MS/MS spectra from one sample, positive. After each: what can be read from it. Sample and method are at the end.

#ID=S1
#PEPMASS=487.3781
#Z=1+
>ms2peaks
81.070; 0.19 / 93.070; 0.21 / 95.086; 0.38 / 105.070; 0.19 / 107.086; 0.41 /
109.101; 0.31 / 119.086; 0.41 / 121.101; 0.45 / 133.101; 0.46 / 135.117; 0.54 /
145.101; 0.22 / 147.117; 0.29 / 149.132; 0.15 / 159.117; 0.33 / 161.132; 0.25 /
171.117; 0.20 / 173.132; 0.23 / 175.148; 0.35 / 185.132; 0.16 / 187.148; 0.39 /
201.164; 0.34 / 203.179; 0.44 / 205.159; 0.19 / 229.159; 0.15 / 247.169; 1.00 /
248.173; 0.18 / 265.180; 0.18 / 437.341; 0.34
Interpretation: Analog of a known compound (CC(C(O)C=CC(C)(C)O)C1CCC2(C)C3C(=O)C=C4C(CCC(O)C4(C)C)C3(C)CCC12C); mass difference +14.0157, +CH2. So [M+H]+ of C31H50O4. The link is tentative. Elutes at 10.1 min.
Assigned peaks: m/z 205.159 C14H21O+; m/z 203.179 C15H23+; m/z 201.164 C15H21+; m/z 187.148 C14H19+; m/z 175.148 C13H19+; m/z 119.086 C9H11+; m/z 109.101 C8H13+; m/z 107.086 C8H11+; m/z 105.070 C8H9+; m/z 95.086 C7H11+; m/z 93.070 C7H9+; m/z 81.070 C6H9+

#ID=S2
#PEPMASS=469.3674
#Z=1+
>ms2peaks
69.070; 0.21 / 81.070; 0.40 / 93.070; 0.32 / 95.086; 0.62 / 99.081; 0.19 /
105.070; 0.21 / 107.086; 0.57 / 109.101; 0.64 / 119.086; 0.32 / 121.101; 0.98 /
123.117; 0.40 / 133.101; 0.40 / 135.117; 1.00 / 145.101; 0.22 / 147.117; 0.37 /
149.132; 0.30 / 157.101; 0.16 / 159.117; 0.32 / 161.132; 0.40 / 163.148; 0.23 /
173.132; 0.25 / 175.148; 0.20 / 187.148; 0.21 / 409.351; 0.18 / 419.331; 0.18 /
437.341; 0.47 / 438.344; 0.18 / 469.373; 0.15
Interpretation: Composition C31H49O3+; not identified further. Estimated probability 1.00. Elutes at 10.1 min.
Assigned peaks: m/z 469.373 precursor; m/z 437.341 C30H45O2+ loss of CH4O; m/z 419.331 C30H43O+ loss of CH6O2; m/z 187.148 C14H19+; m/z 175.148 C13H19+; m/z 163.148 C12H19+; m/z 119.086 C9H11+; m/z 109.101 C8H13+; m/z 107.086 C8H11+; m/z 105.070 C8H9+; m/z 99.081 C6H11O+; m/z 95.086 C7H11+; m/z 93.070 C7H9+; m/z 81.070 C6H9+; m/z 69.070 C5H9+

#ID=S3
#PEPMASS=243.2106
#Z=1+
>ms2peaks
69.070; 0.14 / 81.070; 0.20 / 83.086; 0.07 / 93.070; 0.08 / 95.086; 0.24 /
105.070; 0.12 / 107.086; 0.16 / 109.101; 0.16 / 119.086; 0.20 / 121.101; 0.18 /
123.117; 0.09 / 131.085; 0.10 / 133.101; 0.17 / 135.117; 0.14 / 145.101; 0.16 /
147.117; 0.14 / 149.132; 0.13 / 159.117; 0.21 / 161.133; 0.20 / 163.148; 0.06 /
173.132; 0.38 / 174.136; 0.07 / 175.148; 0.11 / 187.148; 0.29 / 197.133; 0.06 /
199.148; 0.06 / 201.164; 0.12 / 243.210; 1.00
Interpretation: Composition C18H27+; not identified further. Estimated probability 1.00. Elutes at 10.1 min.
Assigned peaks: m/z 243.210 precursor; m/z 201.164 C15H21+ loss of C3H6; m/z 199.148 C15H19+ loss of C3H8; m/z 187.148 C14H19+ loss of C4H8; m/z 175.148 C13H19+ loss of C5H8; m/z 163.148 C12H19+ loss of C6H8; m/z 119.086 C9H11+; m/z 109.101 C8H13+; m/z 107.086 C8H11+; m/z 105.070 C8H9+; m/z 95.086 C7H11+; m/z 93.070 C7H9+; m/z 83.086 C6H11+; m/z 81.070 C6H9+; m/z 69.070 C5H9+

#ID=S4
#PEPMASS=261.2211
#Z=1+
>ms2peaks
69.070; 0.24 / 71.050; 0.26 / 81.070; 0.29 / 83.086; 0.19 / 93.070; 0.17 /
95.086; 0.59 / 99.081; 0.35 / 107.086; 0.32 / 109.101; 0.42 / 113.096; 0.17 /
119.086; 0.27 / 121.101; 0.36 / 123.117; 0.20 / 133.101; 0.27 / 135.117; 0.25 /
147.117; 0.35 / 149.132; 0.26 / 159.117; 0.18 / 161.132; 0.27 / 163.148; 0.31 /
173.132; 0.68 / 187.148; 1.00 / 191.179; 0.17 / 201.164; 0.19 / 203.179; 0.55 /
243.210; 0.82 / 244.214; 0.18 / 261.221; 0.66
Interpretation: Composition C18H29O+; not identified further. Estimated probability 1.00. Elutes at 10.1 min.
Assigned peaks: m/z 261.221 precursor; m/z 243.210 C18H27+ loss of H2O; m/z 203.179 C15H23+ loss of C3H6O; m/z 201.164 C15H21+ loss of C3H8O; m/z 191.179 C14H23+ loss of C4H6O; m/z 187.148 C14H19+ loss of C4H10O; m/z 163.148 C12H19+ loss of C6H10O; m/z 119.086 C9H11+; m/z 113.096 C7H13O+; m/z 109.101 C8H13+; m/z 107.086 C8H11+; m/z 99.081 C6H11O+; m/z 95.086 C7H11+; m/z 93.070 C7H9+; m/z 83.086 C6H11+; m/z 81.070 C6H9+; m/z 71.050 C4H7O+; m/z 69.070 C5H9+

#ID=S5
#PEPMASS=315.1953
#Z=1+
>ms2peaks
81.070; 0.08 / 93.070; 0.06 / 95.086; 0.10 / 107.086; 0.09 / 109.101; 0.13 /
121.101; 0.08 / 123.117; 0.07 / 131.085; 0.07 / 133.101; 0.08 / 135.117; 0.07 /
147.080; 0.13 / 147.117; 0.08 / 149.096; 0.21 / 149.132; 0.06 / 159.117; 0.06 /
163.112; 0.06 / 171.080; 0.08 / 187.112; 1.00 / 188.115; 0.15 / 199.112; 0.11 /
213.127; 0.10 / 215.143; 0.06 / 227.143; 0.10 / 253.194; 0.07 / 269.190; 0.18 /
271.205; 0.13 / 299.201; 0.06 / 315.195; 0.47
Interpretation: Formula C20H26O3, ion [M+H]+. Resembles 1,4a-dimethyl-9-oxo-7-propan-2-yl-3,4,10,10a-tetrahydro-2H-phenanthrene-1-carboxylic acid (CC(C)c1ccc2c(c1)C(=O)CC1C(C)(C(=O)O)CCCC21C) but not peak for peak; possibly an isomer. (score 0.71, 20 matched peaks). Elutes at 10.1 min.
Assigned peaks: m/z 315.195 precursor; m/z 271.205 C19H27O+ loss of CO2; m/z 269.190 C19H25O+ loss of CH2O2; m/z 227.143 C16H19O+ loss of C4H8O2; m/z 213.127 C15H17O+; m/z 199.112 C14H15O+; m/z 187.112 C13H15O+; m/z 171.080 C12H11O+; m/z 163.112 C11H15O+; m/z 149.096 C10H13O+; m/z 147.080 C10H11O+; m/z 109.101 C8H13+; m/z 107.086 C8H11+; m/z 81.070 C6H9+

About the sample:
Source given for the study: environmental samples
Instrument: Q Exactive HF
Preparation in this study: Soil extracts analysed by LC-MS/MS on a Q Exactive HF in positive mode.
Setting: forest
Method: positive mode LC-MS/MS, Q Exactive HF
Material: forest soil
Project: Tuebingen Forest Soil Meta-Metabolome
Keywords: Soil, Meta-Metabolome
MassIVE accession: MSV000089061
